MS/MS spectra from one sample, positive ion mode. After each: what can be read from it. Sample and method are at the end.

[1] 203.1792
203.179 100 C15H23+ (precursor)
201.164 9
175.148 4 C13H19+
161.132 23
148.120 4
147.117 31 C11H15+
145.101 4 C11H13+
135.117 4 C10H15+
133.101 18 C10H13+
121.101 6 C9H13+
119.086 12 C9H11+
109.101 11 C8H13+
107.086 8 C8H11+
105.070 17 C8H9+
95.086 12 C7H11+
93.070 6 C7H9+
91.054 12 C7H7+
83.086 13 C6H11+
81.070 15 C6H9+
67.054 5 C5H7+
57.070 4 C4H9+
55.055 5 C4H7+
Result: Composition C15H23+; not identified further. (p = 1.00). RT 7.4 min.

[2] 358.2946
173.133 22
170.081 23 C8H12NO3+
163.148 27 C12H19+
161.132 34
155.143 32 C10H19O+
152.071 25 C8H10NO2+
152.034 30
137.132 24 C10H17+
123.117 47 C9H15+
121.101 26 C9H13+
111.117 29 C8H15+
109.101 100 C8H13+
97.101 70 C7H13+
95.086 97 C7H11+
85.101 23 C6H13+
83.086 81 C6H11+
81.070 99 C6H9+
74.060 92 C3H8NO+
71.086 36 C5H11+
69.070 64 C5H9+
67.054 42 C5H7+
57.070 33 C4H9+
Result: Composition C20H40NO4+; not identified further. (p = 0.97). RT 7.5 min.

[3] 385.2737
368.267 26
367.263 100 C25H35O2+
349.252 37 C25H33O+
340.280 24
340.227 20
340.190 17
339.268 49 C24H35O+
321.257 18 C24H33+
241.195 17 C18H25+
199.148 16 C15H19+
173.132 25
161.133 17
159.117 17
152.070 23
152.034 20
135.117 19 C10H15+
123.117 23 C9H15+
120.057 19 C8H8O+•
114.055 52
109.101 21 C8H13+
105.070 19 C8H9+
95.086 19 C7H11+
Result: Composition C25H37O3+; not identified further. (p = 0.99). RT 7.5 min.

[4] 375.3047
375.305 100 C28H39+ (precursor)
333.239 9
252.183 6
251.179 34 C19H23+
250.171 31
249.164 45 C19H21+
235.148 6 C18H19+
223.148 11 C17H19+
211.148 7 C16H19+
209.132 11 C16H17+
195.117 6 C15H15+
161.133 10
159.117 6
157.101 16 C12H13+
142.050 11
109.101 6 C8H13+
105.070 5 C8H9+
95.085 8 C7H11+
83.086 23 C6H11+
81.070 9 C6H9+
69.070 79 C5H9+
57.070 15 C4H9+
Result: Composition C28H39+; not identified further. (p = 1.00). RT 7.6 min.

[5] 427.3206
409.310 8 C28H41O2+
391.297 5
285.185 7 C19H25O2+
283.170 6 C19H23O2+
267.175 8 C19H23O+
239.179 5 C18H23+
201.164 5 C15H21+
199.148 5 C15H19+
161.133 5
147.117 6 C11H15+
145.101 8 C11H13+
135.117 8 C10H15+
125.133 10 C9H17+
121.101 5 C9H13+
109.101 9 C8H13+
107.086 9 C8H11+
105.070 6 C8H9+
95.086 12 C7H11+
83.086 27 C6H11+
81.070 10 C6H9+
69.070 100 C5H9+
57.070 19 C4H9+
Result: Composition C28H43O3+; not identified further. Likely class: Steroids and steroid derivatives. (p = 1.00). RT 7.6 min.

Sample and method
Organisms in the study include: Alternaria sp. CIGOM4, Penicillium echinulatum CONTIG4, Biatriospora sp. CIGOM2, Penicillium sp. CIGOM10
MS platform: Q Exactive Plus
Material: fungal solid rice culture extract
Extract: methanol-chloroform 1:1, defatted with hexane
Project: SELECTED DEEP SEA SEDIMENT FUNGI CIGOM 20211012
